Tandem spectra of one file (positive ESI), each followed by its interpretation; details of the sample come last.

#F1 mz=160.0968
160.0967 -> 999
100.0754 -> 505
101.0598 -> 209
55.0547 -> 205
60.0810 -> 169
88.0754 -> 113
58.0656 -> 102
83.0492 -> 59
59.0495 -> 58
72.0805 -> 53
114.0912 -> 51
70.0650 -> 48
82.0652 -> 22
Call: Level 3: C7H13NO3 | [M+H]+ | C2:0 N-Acyl 5-aminovaleric acid or isomer | CC(=O)NCCCCC(=O)O. It comes off at 10.8 min.
Fragment ions: 55.0547: C4H7+ | 58.0656: C3H8N+ | 59.0495: C3H7O+ | 60.0810: C3H10N+ | 70.0650: C4H8N+ (loss of C3H6O3) | 72.0805: C4H10N+ (loss of C3H4O3) | 83.0492: C5H7O+ (loss of C2H7NO2) | 88.0754: C4H10NO+ (loss of C3H4O2) | 100.0754: C5H10NO+ (loss of C2H4O2) | 101.0598: C5H9O2+ (loss of C2H5NO) | 114.0912: C6H12NO+ (loss of CH2O2) | 160.0967: C7H14NO3+ precursor

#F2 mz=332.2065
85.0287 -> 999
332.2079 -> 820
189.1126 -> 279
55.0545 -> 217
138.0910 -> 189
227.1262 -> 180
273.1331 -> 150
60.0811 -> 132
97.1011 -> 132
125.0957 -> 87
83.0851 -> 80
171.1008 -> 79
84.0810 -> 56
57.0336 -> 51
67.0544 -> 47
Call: acylcarnitine; CAR 9:1;O2; C16H29NO6; [M+H]+. It comes off at 8.6 min.
Fragment ions: 55.0545: C4H7+ | 57.0336: C3H5O+ | 60.0811: C3H10N+ | 67.0544: C5H7+ | 83.0851: C6H11+ | 84.0810: C5H10N+ | 85.0287: C4H5O2+ | 97.1011: C7H13+ | 125.0957: C8H13O+ | 138.0910: C8H12NO+ | 171.1008: C9H15O3+ | 189.1126: C9H17O4+ | 273.1331: C13H21O6+ (loss of C3H9N) | 332.2079: C16H30NO6+ precursor

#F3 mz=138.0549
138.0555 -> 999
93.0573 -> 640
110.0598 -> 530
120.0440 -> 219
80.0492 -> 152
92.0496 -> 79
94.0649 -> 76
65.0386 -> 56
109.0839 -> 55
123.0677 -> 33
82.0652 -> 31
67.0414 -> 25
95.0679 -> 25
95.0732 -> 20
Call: Formula C7H7NO2, ion [M+H]+. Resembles 3-Pyridylacetic acid (O=C(O)Cc1cccnc1) but not peak for peak; possibly an isomer. It comes off at 7.6 min.
Fragment ions: 92.0496: C6H6N+ (loss of CH2O2) | 93.0573: C6H7N+• | 94.0649: C6H8N+ (loss of CO2) | 110.0598: C6H8NO+ (loss of CO) | 120.0440: C7H6NO+ (loss of H2O) | 138.0555: C7H8NO2+ precursor

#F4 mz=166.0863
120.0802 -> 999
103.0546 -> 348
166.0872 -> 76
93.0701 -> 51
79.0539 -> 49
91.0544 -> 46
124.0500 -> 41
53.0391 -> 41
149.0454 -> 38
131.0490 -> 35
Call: [M+H]+ of Phenylalanine (C9H11NO2); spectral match. O=C(O)C(N)Cc1ccccc1. It comes off at 9.2 min.
Fragment ions: 53.0391: C4H5+ | 79.0539: C6H7+ (loss of C3H5NO2) | 91.0544: C7H7+ (loss of C2H5NO2) | 93.0701: C7H9+ (loss of C2H3NO2) | 103.0546: C8H7+ (loss of CH5NO2) | 120.0802: C8H10N+ (loss of CH2O2) | 166.0872: C9H12NO2+ precursor

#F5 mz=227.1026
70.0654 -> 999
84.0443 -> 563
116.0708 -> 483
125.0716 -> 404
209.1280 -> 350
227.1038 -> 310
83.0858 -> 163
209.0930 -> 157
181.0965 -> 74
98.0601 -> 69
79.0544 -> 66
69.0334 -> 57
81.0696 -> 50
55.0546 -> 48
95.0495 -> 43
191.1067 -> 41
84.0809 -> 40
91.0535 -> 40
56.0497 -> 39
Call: Formula C10H14N2O4, ion [M+H]+. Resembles PyroGlu-Pro (O=C1CCC(C(=O)N2CCCC2C(=O)O)N1) but not peak for peak; possibly an isomer. It comes off at 5.3 min.
Fragment ions: 56.0497: C3H6N+ | 70.0654: C4H8N+ | 84.0443: C4H6NO+ | 84.0809: C5H10N+ | 98.0601: C5H8NO+ | 116.0708: C5H10NO2+ | 125.0716: C6H9N2O+ | 181.0965: C9H13N2O2+ (loss of CH2O2) | 209.0930: C10H13N2O3+ (loss of H2O) | 227.1038: C10H15N2O4+ precursor

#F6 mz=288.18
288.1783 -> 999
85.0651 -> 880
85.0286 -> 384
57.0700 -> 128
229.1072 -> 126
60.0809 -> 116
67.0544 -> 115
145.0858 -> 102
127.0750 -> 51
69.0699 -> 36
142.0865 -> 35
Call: Lipid: CAR 7:1;O (C14H25NO5, [M+H]+). The places of the oxygens and of any double bond are not determined. It comes off at 7.5 min.
Fragment ions: 57.0700: C4H9+ | 60.0809: C3H10N+ | 67.0544: C5H7+ | 69.0699: C5H9+ | 85.0286: C4H5O2+ | 85.0651: C5H9O+ | 127.0750: C7H11O2+ | 142.0865: C7H12NO2+ | 145.0858: C7H13O3+ | 229.1072: C11H17O5+ (loss of C3H9N) | 288.1783: C14H26NO5+ precursor

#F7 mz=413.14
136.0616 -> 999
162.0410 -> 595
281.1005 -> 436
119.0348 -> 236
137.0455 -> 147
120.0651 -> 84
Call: [M+H]+ of C15H20N6O8. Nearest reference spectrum N6-Threonylcarbamoyladenosine, CC(O)C(NC(=O)Nc1ncnc2c1ncn2C1OC(CO)C(O)C1O)C(=O)O; the fit is partial, so an isomer is as likely. It comes off at 9.3 min.
Fragment ions: 120.0651: C4H10NO3+ | 136.0616: C5H6N5+ | 162.0410: C6H4N5O+ | 281.1005: C12H15N3O5+•

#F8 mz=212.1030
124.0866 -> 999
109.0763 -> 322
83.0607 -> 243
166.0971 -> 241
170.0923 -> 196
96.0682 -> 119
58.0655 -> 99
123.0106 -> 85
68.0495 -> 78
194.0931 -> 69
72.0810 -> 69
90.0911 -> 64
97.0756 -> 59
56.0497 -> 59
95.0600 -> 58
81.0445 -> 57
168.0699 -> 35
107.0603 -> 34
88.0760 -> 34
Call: [M+H]+ of C9H13N3O3. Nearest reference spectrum N-Acetyl-3-methylhistidine, C(c1cncn1C)C(NC(C)=O)C(=O)O; the fit is partial, so an isomer is as likely. It comes off at 5.6 min.
Fragment ions: 83.0607: C4H7N2+ | 95.0600: C5H7N2+ | 97.0756: C5H9N2+ | 109.0763: C6H9N2+ | 124.0866: C6H10N3+ (loss of C3H4O3) | 166.0971: C8H12N3O+ (loss of CH2O2) | 170.0923: C7H12N3O2+ (loss of C2H2O) | 194.0931: C9H12N3O2+ (loss of H2O)

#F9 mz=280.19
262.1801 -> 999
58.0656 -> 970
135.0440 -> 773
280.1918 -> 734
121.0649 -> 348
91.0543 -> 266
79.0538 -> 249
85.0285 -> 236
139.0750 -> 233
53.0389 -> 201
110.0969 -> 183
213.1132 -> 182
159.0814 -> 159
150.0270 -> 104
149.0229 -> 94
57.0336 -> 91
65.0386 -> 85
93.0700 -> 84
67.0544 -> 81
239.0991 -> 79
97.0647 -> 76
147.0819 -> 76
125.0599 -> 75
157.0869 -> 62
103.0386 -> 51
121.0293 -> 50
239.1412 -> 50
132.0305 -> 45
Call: [M+H]+ of C16H25NO3. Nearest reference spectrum Tramadol N-Oxide, COc1cccc(C2(O)CCCCC2C[N+](C)(C)[O-])c1; the fit is partial, so an isomer is as likely. It comes off at 5.6 min.
Fragment ions: 58.0656: C3H8N+ | 67.0544: C5H7+ | 79.0538: C6H7+ | 91.0543: C7H7+ | 93.0700: C7H9+ | 110.0969: C7H12N+ | 121.0649: C8H9O+ | 125.0599: C7H9O2+ | 135.0440: C8H7O2+ | 262.1801: C16H24NO2+ (loss of H2O) | 280.1918: C16H26NO3+ precursor

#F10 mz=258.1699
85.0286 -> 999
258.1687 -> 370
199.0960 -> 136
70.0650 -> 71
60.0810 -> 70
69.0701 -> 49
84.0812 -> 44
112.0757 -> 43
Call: Lipid: CAR 6:1 (C13H23NO4, [M+H]+). It comes off at 5.0 min.
Fragment ions: 60.0810: C3H10N+ | 69.0701: C5H9+ | 70.0650: C4H8N+ | 84.0812: C5H10N+ | 85.0286: C4H5O2+ | 112.0757: C6H10NO+ | 199.0960: C10H15O4+ (loss of C3H9N) | 258.1687: C13H24NO4+ precursor

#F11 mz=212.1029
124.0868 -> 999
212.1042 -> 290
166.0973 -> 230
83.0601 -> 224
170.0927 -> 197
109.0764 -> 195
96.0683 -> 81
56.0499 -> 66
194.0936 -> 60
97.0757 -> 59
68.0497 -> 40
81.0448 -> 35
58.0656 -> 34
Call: C9H13N3O3, [M+H]+: N-Acetyl-3-methylhistidine or an isomer (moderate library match). CC(=O)NC(Cc1cncn1C)C(=O)O. It comes off at 5.0 min.
Fragment ions: 83.0601: C4H7N2+ | 97.0757: C5H9N2+ | 109.0764: C6H9N2+ | 124.0868: C6H10N3+ (loss of C3H4O3) | 166.0973: C8H12N3O+ (loss of CH2O2) | 170.0927: C7H12N3O2+ (loss of C2H2O) | 212.1042: C9H14N3O3+ precursor

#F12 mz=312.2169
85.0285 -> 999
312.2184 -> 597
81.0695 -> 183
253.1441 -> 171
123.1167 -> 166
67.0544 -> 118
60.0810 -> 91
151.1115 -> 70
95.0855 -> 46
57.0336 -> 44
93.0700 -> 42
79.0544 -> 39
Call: Level 3: CAR 10:2 | C17H29NO4 | [M+H]+. Double-bond position and branching are not determined. It comes off at 4.6 min.
Fragment ions: 57.0336: C3H5O+ | 60.0810: C3H10N+ | 67.0544: C5H7+ | 81.0695: C6H9+ | 85.0285: C4H5O2+ | 93.0700: C7H9+ | 95.0855: C7H11+ | 123.1167: C9H15+ | 151.1115: C10H15O+ | 253.1441: C14H21O4+ (loss of C3H9N) | 312.2184: C17H30NO4+ precursor

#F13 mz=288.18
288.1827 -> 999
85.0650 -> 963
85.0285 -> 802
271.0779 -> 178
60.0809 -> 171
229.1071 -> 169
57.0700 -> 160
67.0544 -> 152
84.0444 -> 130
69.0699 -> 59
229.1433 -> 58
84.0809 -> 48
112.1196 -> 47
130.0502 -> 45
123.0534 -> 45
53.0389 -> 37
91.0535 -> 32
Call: [M+H]+ of CAR 7:1;O, C14H25NO5 (rule-based lipid annotation). Only the carbons, unsaturation and extra oxygens of the chain are known. It comes off at 5.0 min.
Fragment ions: 57.0700: C4H9+ | 60.0809: C3H10N+ | 67.0544: C5H7+ | 69.0699: C5H9+ | 84.0444: C4H6NO+ | 84.0809: C5H10N+ | 85.0285: C4H5O2+ | 85.0650: C5H9O+ | 130.0502: C5H8NO3+ | 229.1071: C11H17O5+ (loss of C3H9N) | 229.1433: C12H21O4+ (loss of C2H5NO) | 288.1827: C14H26NO5+ precursor

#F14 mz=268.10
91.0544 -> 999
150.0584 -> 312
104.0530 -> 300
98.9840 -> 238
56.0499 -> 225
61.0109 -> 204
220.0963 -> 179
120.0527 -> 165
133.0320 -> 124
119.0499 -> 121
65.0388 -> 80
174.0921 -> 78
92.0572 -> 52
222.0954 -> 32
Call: [M+H]+ of C13H17NO3S; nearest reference C(=O)(Cc1ccccc1)NC(CCSC)C(=O)O, or a close isomer. It comes off at 3.9 min.
Fragment ions: 56.0499: C3H6N+ | 61.0109: C2H5S+ | 91.0544: C7H7+ | 104.0530: C4H10NS+ | 133.0320: C5H9O2S+ | 150.0584: C5H12NO2S+ | 174.0921: C11H12NO+ (loss of C2H6O2S) | 220.0963: C12H14NO3+ (loss of CH4S) | 222.0954: C12H16NOS+ (loss of CH2O2)

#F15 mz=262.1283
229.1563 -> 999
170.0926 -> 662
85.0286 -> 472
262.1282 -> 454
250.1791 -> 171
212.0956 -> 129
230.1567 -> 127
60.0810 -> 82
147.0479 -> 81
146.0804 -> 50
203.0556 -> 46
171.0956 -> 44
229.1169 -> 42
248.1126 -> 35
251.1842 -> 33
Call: [M+H]+ of CAR 4:1;O2, C11H19NO6 (rule-based lipid annotation). It comes off at 10.8 min.
Fragment ions: 60.0810: C3H10N+ | 85.0286: C4H5O2+ | 146.0804: C6H12NO3+ | 203.0556: C8H11O6+ (loss of C3H9N) | 262.1282: C11H20NO6+ precursor

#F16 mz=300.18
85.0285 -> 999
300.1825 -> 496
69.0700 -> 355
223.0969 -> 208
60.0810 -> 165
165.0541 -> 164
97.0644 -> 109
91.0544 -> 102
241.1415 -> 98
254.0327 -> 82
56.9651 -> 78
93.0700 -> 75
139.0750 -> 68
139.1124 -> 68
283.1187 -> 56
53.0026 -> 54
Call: [M+H]+ of CAR 8:2;O, C15H25NO5 (rule-based lipid annotation). It comes off at 4.7 min.
Fragment ions: 53.0026: C3HO+ | 60.0810: C3H10N+ | 69.0700: C5H9+ | 85.0285: C4H5O2+ | 91.0544: C7H7+ | 93.0700: C7H9+ | 97.0644: C6H9O+ | 139.0750: C8H11O2+ | 139.1124: C9H15O+ | 165.0541: C9H9O3+ | 223.0969: C12H15O4+ (loss of C3H11NO) | 300.1825: C15H26NO5+ precursor

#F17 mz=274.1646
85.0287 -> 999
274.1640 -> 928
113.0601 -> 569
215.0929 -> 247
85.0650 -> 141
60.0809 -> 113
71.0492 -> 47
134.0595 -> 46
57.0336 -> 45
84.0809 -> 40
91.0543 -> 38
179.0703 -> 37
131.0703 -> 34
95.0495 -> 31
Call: acylcarnitine; CAR 6:1;O; C13H23NO5; [M+H]+. It comes off at 8.0 min.
Fragment ions: 57.0336: C3H5O+ | 60.0809: C3H10N+ | 71.0492: C4H7O+ | 84.0809: C5H10N+ | 85.0287: C4H5O2+ | 85.0650: C5H9O+ | 113.0601: C6H9O2+ | 134.0595: C8H8NO+ | 274.1640: C13H24NO5+ precursor

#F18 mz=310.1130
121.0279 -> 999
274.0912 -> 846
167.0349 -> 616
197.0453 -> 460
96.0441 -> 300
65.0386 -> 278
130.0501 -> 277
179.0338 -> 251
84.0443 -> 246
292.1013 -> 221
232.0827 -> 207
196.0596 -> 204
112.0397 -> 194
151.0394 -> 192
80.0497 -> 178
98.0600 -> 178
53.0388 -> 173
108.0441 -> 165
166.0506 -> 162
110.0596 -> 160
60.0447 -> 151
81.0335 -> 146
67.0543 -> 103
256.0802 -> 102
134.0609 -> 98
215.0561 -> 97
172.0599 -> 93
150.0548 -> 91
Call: N-acetylneuraminate, C11H19NO9, [M+H]+, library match (level 2). SMILES C(O)C(O)C(O)C1OC(O)(C(=O)O)CC(O)C1NC(C)=O Could also be Aceneuramic acid (CC(=O)NC(C(O)CC(=O)C(=O)O)C(O)C(O)C(O)CO). It comes off at 11.3 min.
Fragment ions: 60.0447: C2H6NO+ | 65.0386: C5H5+ | 67.0543: C5H7+ | 80.0497: C5H6N+ | 81.0335: C5H5O+ | 84.0443: C4H6NO+ | 96.0441: C5H6NO+ | 98.0600: C5H8NO+ | 108.0441: C6H6NO+ | 110.0596: C6H8NO+ | 112.0397: C5H6NO2+ | 121.0279: C7H5O2+ | 130.0501: C5H8NO3+ | 150.0548: C8H8NO2+ | 151.0394: C8H7O3+ | 166.0506: C8H8NO3+ | 172.0599: C7H10NO4+ | 179.0338: C9H7O4+ | 196.0596: C9H10NO4+ | 197.0453: C9H9O5+ | 274.0912: C11H16NO7+ (loss of 2 H2O)

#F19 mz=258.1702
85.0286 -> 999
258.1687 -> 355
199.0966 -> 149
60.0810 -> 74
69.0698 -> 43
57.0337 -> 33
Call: acylcarnitine; CAR 6:1; C13H23NO4; [M+H]+. It comes off at 7.3 min.
Fragment ions: 60.0810: C3H10N+ | 69.0698: C5H9+ | 85.0286: C4H5O2+ | 199.0966: C10H15O4+ (loss of C3H9N) | 258.1687: C13H24NO4+ precursor

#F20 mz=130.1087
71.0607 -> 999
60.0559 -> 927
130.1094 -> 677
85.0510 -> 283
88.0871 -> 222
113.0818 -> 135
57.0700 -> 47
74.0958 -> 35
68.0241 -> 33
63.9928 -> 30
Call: Level 4: C4H11N5 | [M+H]+. It comes off at 0.8 min.
Fragment ions: 71.0607: C3H7N2+ (loss of CH5N3) | 88.0871: C3H10N3+ (loss of CH2N2) | 113.0818: C4H9N4+ (loss of NH3) | 130.1094: C4H12N5+ precursor

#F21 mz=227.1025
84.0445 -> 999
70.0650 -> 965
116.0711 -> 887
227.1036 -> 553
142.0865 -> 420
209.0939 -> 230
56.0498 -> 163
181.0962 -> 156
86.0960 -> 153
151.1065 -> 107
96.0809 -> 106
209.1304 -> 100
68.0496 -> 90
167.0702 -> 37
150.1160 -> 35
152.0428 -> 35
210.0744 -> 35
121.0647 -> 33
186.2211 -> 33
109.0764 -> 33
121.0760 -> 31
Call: C10H14N2O4, [M+H]+: PyroGlu-Pro or an isomer (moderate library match). O=C1CCC(C(=O)N2CCCC2C(=O)O)N1. It comes off at 7.8 min.
Fragment ions: 56.0498: C3H6N+ | 70.0650: C4H8N+ | 84.0445: C4H6NO+ | 86.0960: C5H12N+ | 96.0809: C6H10N+ | 116.0711: C5H10NO2+ | 181.0962: C9H13N2O2+ (loss of CH2O2) | 227.1036: C10H15N2O4+ precursor

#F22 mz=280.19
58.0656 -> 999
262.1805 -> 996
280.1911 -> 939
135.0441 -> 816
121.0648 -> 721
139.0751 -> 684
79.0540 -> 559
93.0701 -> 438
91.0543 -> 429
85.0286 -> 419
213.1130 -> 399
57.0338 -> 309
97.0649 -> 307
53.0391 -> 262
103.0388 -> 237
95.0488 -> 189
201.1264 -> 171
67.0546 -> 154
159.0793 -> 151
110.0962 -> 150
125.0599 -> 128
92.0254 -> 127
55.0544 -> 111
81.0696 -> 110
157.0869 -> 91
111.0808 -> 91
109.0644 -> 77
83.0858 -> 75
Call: Level 3: C16H25NO3 | [M+H]+ | Tramadol N-Oxide or isomer | COc1cccc(C2(O)CCCCC2C[N+](C)(C)[O-])c1. It comes off at 4.4 min.
Fragment ions: 55.0544: C4H7+ | 58.0656: C3H8N+ | 67.0546: C5H7+ | 79.0540: C6H7+ | 81.0696: C6H9+ | 91.0543: C7H7+ | 92.0254: C6H4O+• | 93.0701: C7H9+ | 95.0488: C6H7O+ | 109.0644: C7H9O+ | 110.0962: C7H12N+ | 121.0648: C8H9O+ | 125.0599: C7H9O2+ | 135.0441: C8H7O2+ | 262.1805: C16H24NO2+ (loss of H2O) | 280.1911: C16H26NO3+ precursor

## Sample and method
Source: Homo sapiens
MS platform: Q Exactive
Material: urine
Extract: chloroform/methanol/water (1:3:1)
Method: pHILIC, Q Exactive, positive mode MS/MS
Smoking: ExSmoker
Clinical group: resistant hypertension patients
Title: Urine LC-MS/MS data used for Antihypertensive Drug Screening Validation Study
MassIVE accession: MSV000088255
